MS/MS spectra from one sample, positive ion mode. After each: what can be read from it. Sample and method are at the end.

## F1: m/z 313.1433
strong (>30%): 211.0733 [C14H11O2+] 225.0908 [C15H13O2+ (C4H8O2 lost)] 237.0888 [C16H13O2+ (C3H8O2 lost)] 249.0897 [C17H13O2+ (C2H8O2 lost)]
medium (5-30%): 183.0790 [C13H11O+] 199.0733 [C13H11O2+] 207.0815 219.0792 [C16H11O+ (C3H10O3 lost)] 259.1125 277.1218
-> C19H21O4+; most likely C19H20O4 as [M+H]+. No structure assigned. It comes off at 3.5 min.
Ranked candidates for C19H20O4 [M+H]+: O=C1CCc2ccc(O)c(c2)-c2cc(ccc2O)CCC(O)C1 (6%) | O=C1CCCCc2ccc(O)c(c2)-c2cc(ccc2O)CC1O (5%) | none of these (89%)

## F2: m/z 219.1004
strong (>30%): 129.0691 [C10H9+ (C3H6O3 lost)] 141.0681 157.0638 [C11H9O+ (C2H6O2 lost)] 158.0719 [C11H10O+•] 159.0778 174.0665 [C11H10O2+•] 186.0667 [C12H10O2+•] 189.0891 [C12H13O2+ (CH2O lost)]
medium (5-30%): 128.0611 [C10H8+•] 145.0629
-> Composition C13H15O3+; not identified further. It comes off at 3.5 min.

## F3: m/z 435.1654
strong (>30%): 167.0692 [C9H11O3+] 181.0485 [C9H9O4+]
medium (5-30%): 107.0485 [C7H7O+] 145.0652 173.0590 [C11H9O2+] 182.0522 187.0745 [C12H11O2+] 201.0545 233.0801 [C13H13O4+] 417.1539
-> C22H27O9+; most likely C22H26O9 as [M+H]+. No structure assigned. It comes off at 3.9 min.
Ranked candidates for C22H26O9 [M+H]+: Ciwujiatone, COc1cc(C(=O)C2COC(c3cc(OC)c(O)c(OC)c3)C2CO)cc(OC)c1O (45%) | COc1cc(C2OCC3C2COC3(O)c2cc(OC)c(O)c(OC)c2)cc(OC)c1O (in silico) (3%) | none of these (52%)

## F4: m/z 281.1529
strong (>30%): 107.0486 [C7H7O+] 133.0641 [C9H9O+] 147.0797 [C10H11O+]
medium (5-30%): 105.0690 [C8H9+] 108.0523 121.0644 [C8H9O+] 145.0639 [C10H9O+] 161.0954 [C11H13O+] 187.1106 [C13H15O+ (C6H6O lost)]
weak (<5%): 159.0788 [C11H11O+]
-> Composition C19H21O2+; not identified further. It comes off at 4.1 min.

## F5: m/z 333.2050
strong (>30%): 133.1001 145.0995 147.0786 [C10H11O+] 149.0941 157.1002 [C12H13+] 159.1160 [C12H15+] 199.1474 [C15H19+] 215.1414 [C15H19O+] 269.1891 [C19H25O+ (CH2O2 + H2O lost)] 287.1991 [C19H27O2+ (CH2O2 lost)]
-> Composition C20H29O4+; not identified further. It comes off at 4.4 min.

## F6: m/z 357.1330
strong (>30%): 137.0585 [C8H9O2+] 165.0537 [C9H9O3+] 219.0785 [C16H11O+] 246.0670 [C17H10O2+•] 247.0732 [C17H11O2+] 248.0806 263.0690 [C17H11O3+ (C3H10O3 lost)] 279.1014 289.0872 307.0951 [C19H15O4+ (CH6O2 lost)]
-> Composition C20H21O6+; not identified further. It comes off at 4.4 min.

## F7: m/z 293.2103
strong (>30%): 93.0696 [C7H9+] 97.0641 [C6H9O+] 107.0850 [C8H11+] 123.1157 [C9H15+] 125.0593 [C7H9O2+] 133.0999 135.1158 [C10H15+] 147.1162 [C11H15+] 229.1566 [C16H21O+ (C2H8O2 lost)] 275.1623
-> Composition C18H29O3+; not identified further. It comes off at 4.4 min.

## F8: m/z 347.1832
strong (>30%): 257.1887 [C18H25O+ (C2H2O4 lost)] 285.1844 347.1819 [C20H27O5+ precursor]
medium (5-30%): 119.0843 [C9H11+] 133.1023 159.1162 [C12H15+] 171.1153 [C13H15+] 217.1203 [C14H17O2+] 255.1749 345.1672
-> Composition C20H27O5+; not identified further. It comes off at 4.6 min.

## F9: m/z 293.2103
strong (>30%): 107.0845 [C8H11+] 123.0433 [C7H7O2+]
medium (5-30%): 81.0700 [C6H9+] 105.0702 [C8H9+] 119.0839 [C9H11+] 131.0839 [C10H11+] 145.0996 159.1148 227.1418 [C16H19O+ (C2H10O2 lost)] 245.1515 [C16H21O2+ (C2H8O lost)]
-> Composition C18H29O3+; not identified further. It comes off at 4.7 min.

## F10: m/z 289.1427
strong (>30%): 161.0586 [C10H9O2+] 187.0742 [C12H11O2+]
medium (5-30%): 119.0845 [C9H11+] 121.1013 133.0641 [C9H9O+] 145.0639 [C10H9O+] 147.0803 [C10H11O+] 159.0782 162.0635 173.0591 [C11H9O2+]
-> C17H21O4+; most likely C17H20O4 as [M+H]+. No structure assigned. Class: Prenol lipids. It comes off at 4.7 min.
Ranked candidates for C17H20O4 [M+H]+: CC1(C(=O)O)CCCC2(C)c3ccc(O)cc3C(=O)CC12 (43%) | CC1(C(=O)O)CCCC2(C)c3cc(O)ccc3C(=O)CC12 (in silico) (3%) | none of these (54%)

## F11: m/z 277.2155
strong (>30%): 91.0532 [C7H7+] 93.0690 [C7H9+] 95.0850 [C7H11+] 105.0693 [C8H9+] 107.0853 [C8H11+] 119.0838 133.0998 135.1160 [C10H15+] 151.1105 [C10H15O+] 277.2143 [C18H29O2+ precursor]
-> Composition C18H29O2+; not identified further. Possibly formed in the source. It comes off at 4.8 min.

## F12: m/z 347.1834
strong (>30%): 201.0898 [C13H13O2+] 329.1735 [C20H25O4+ (H2O lost)] 347.1836 [C20H27O5+ precursor]
medium (5-30%): 109.1003 [C8H13+] 155.1061 [C9H15O2+] 202.0939 213.0906 [C14H13O2+] 227.1056 [C15H15O2+] 283.1687 330.1768
-> C20H27O5+; most likely C20H26O5 as [M+H]+. No structure assigned. Class: Prenol lipids. It comes off at 4.9 min.

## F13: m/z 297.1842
strong (>30%): 145.1003 195.1160 [C15H15+] 236.1548 [C18H20+•] 282.1608 [C19H22O2+•] 297.1838 [C20H25O2+ precursor]
medium (5-30%): 181.1003 [C14H13+] 196.1220 209.1312 [C16H17+ (C4H8O2 lost)] 237.1619 [C18H21+ (C2H4O2 lost)] 251.1782 [C19H23+ (CH2O2 lost)]
-> Composition C20H25O2+; not identified further. It comes off at 4.9 min.

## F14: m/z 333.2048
strong (>30%): 203.1054 [C13H15O2+] 331.1889
medium (5-30%): 145.0635 [C10H9O+] 159.1162 [C12H15+] 171.0798 [C12H11O+] 171.1156 [C13H15+] 204.1087 215.1055 [C14H15O2+] 227.1427 [C16H19O+] 269.1879 [C19H25O+ (CH2O2 + H2O lost)]
-> Composition C20H29O4+; not identified further. It comes off at 4.9 min.

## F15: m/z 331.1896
strong (>30%): 203.1056 [C13H15O2+]
medium (5-30%): 145.0638 [C10H9O+] 171.0795 [C12H11O+] 188.0821 204.1090 215.1058 [C14H15O2+] 227.1420 [C16H19O+] 229.1213 [C15H17O2+] 267.1731 [C19H23O+ (CH2O2 + H2O lost)] 331.1891 [C20H27O4+ precursor]
-> Composition C20H27O4+; not identified further. It comes off at 4.9 min.

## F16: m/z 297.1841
strong (>30%): 145.1003 155.0846 [C12H11+] 195.1160 [C15H15+] 209.1318 [C16H17+ (C4H8O2 lost)] 236.1545 [C18H20+•] 237.1627 [C18H21+ (C2H4O2 lost)] 282.1610 297.1835 [C20H25O2+ precursor]
medium (5-30%): 181.1004 [C14H13+] 251.1788 [C19H23+ (CH2O2 lost)]
-> Composition C20H25O2+; not identified further. Class: Prenol lipids. It comes off at 4.9 min.

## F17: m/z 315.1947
strong (>30%): 159.0795 [C11H11O+] 185.0951 [C13H13O+] 211.1108 [C15H15O+]
medium (5-30%): 131.0847 [C10H11+] 145.0638 [C10H9O+] 186.0987 197.0955 [C14H13O+] 252.1496 267.1726 [C19H23O+ (CH4O2 lost)] 313.1790
-> Composition C20H27O3+; not identified further. It comes off at 5.0 min.

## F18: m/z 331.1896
strong (>30%): 203.1056 [C13H15O2+]
medium (5-30%): 145.0639 [C10H9O+] 157.0637 [C11H9O+] 171.0796 [C12H11O+] 188.0822 204.1090 215.1057 [C14H15O2+] 227.1419 [C16H19O+] 229.1211 [C15H17O2+] 331.1890 [C20H27O4+ precursor]
-> Composition C20H27O4+; not identified further. It comes off at 5.0 min.

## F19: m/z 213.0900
strong (>30%): 91.0540 [C7H7+] 107.0482 [C7H7O+] 135.0432 [C8H7O2+ (C6H6 lost)] 152.0617 [C12H8+•] 165.0675 166.0755 167.0834 177.0692 [C14H9+ (2 H2O lost)]
medium (5-30%): 103.0546 [C8H7+] 213.0895 [C14H13O2+ precursor]
-> Composition C14H13O2+; not identified further. It comes off at 5.0 min.

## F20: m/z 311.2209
strong (>30%): 91.0539 [C7H7+] 93.0696 [C7H9+] 95.0854 [C7H11+] 105.0685 [C8H9+] 109.1007 [C8H13+] 133.1002 139.1109 [C9H15O+] 151.1115 [C10H15O+] 275.1987 [C18H27O2+ (2 H2O lost)] 293.2099 [C18H29O3+ (H2O lost)]
-> Composition C18H31O4+; not identified further. It comes off at 5.0 min.

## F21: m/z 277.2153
strong (>30%): 93.0695 [C7H9+] 107.0849 [C8H11+] 135.1158 [C10H15+]
medium (5-30%): 79.0541 [C6H7+] 81.0698 [C6H9+] 91.0539 [C7H7+] 95.0852 [C7H11+] 121.1004 149.1317 [C11H17+] 277.2153 [C18H29O2+ precursor]
-> Composition C18H29O2+; not identified further. It comes off at 5.1 min.

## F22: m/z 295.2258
strong (>30%): 81.0697 [C6H9+] 91.0539 [C7H7+] 93.0695 [C7H9+] 95.0848 [C7H11+] 105.0690 [C8H9+] 107.0849 [C8H11+] 121.1005 133.1007 135.1158 [C10H15+] 145.1001
-> Composition C18H31O3+; not identified further. It comes off at 5.1 min.

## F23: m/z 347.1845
strong (>30%): 187.0746 [C12H11O2+] 315.1577 [C19H23O4+ (CH4O lost)]
medium (5-30%): 186.1032 [C13H14O+•] 188.0774 199.0744 [C13H11O2+] 213.0899 [C14H13O2+] 219.1003 [C13H15O3+] 269.1524 [C18H21O2+ (C2H6O3 lost)] 316.1612 347.1843 [C20H27O5+ precursor]
-> Composition C20H27O5+; not identified further. It comes off at 5.2 min.

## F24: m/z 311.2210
strong (>30%): 81.0697 [C6H9+] 107.0848 [C8H11+] 141.1259 [C9H17O+] 147.0796 [C10H11O+]
medium (5-30%): 91.0539 [C7H7+] 93.0696 [C7H9+] 131.0846 [C10H11+] 133.1009 149.0951 [C10H13O+] 275.1999 [C18H27O2+ (2 H2O lost)]
-> Composition C18H31O4+; not identified further. It comes off at 5.2 min.

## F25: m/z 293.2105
strong (>30%): 79.0543 [C6H7+] 81.0697 [C6H9+] 91.0542 [C7H7+] 93.0698 [C7H9+] 95.0849 [C7H11+] 105.0692 [C8H9+] 107.0852 [C8H11+] 119.0849 [C9H11+] 133.0999 145.1002
-> Composition C18H29O3+; not identified further. Class: Fatty Acyls. It comes off at 5.2 min.

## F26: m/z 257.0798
strong (>30%): 153.0167 [C7H5O4+]
medium (5-30%): 103.0546 [C8H7+] 131.0484 [C9H7O+] 154.0187 257.0797 [C15H13O4+ precursor]
weak (<5%): 105.0690 107.0489 [C7H7O+] 129.0694 132.0525 157.0984
-> C15H12O4, seen as [M+H]+. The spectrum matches Pinocembrin, O1c2cc(O)cc(O)c2C(=O)CC1c1ccccc1 (MSI level 2). Stereochemistry is not determined. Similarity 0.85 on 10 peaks. It comes off at 5.3 min.

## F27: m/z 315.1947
strong (>30%): 149.0954 [C10H13O+] 159.1148 161.0948 [C11H13O+] 185.1314 [C14H17+] 213.1263 [C15H17O+] 241.1926 251.1783 [C19H23+ (CH2O2 + H2O lost)] 254.1647 [C18H22O+•] 269.1890 [C19H25O+ (CH2O2 lost)] 315.1936 [C20H27O3+ precursor]
-> Composition C20H27O3+; not identified further. Class: Prenol lipids. It comes off at 5.3 min.

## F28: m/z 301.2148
strong (>30%): 133.0999 143.0839 [C11H11+] 145.0997 197.1330
medium (5-30%): 105.0690 [C8H9+] 131.0854 [C10H11+] 147.1154 [C11H15+] 155.0851 [C12H11+] 171.1157 [C13H15+] 255.2117
-> Composition C20H29O2+; not identified further. It comes off at 5.4 min.

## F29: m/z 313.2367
strong (>30%): 81.0702 [C6H9+] 93.0692 [C7H9+] 95.0851 [C7H11+] 105.0688 [C8H9+] 107.0852 [C8H11+] 109.1002 [C8H13+] 121.0998 133.1014 135.1159 [C10H15+] 277.2158
-> Composition C18H33O4+; not identified further. It comes off at 5.4 min.

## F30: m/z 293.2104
strong (>30%): 91.0538 [C7H7+] 93.0701 [C7H9+] 95.0485 [C6H7O+] 105.0684 [C8H9+] 107.0486 [C7H7O+] 107.0841 [C8H11+] 145.1004 149.0954 [C10H13O+] 151.1104 [C10H15O+] 163.1116 [C11H15O+]
-> Composition C18H29O3+; not identified further. It comes off at 5.5 min.

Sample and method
Sample origin: Mus musculus
Acquired on: maXis
Preparation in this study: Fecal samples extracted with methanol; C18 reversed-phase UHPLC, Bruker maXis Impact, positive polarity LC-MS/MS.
Extract: methanol
Material: feces
Method: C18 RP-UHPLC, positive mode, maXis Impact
Dataset: SEED Mouse Fecal
Keywords: mouse, fecal, SEED
MassIVE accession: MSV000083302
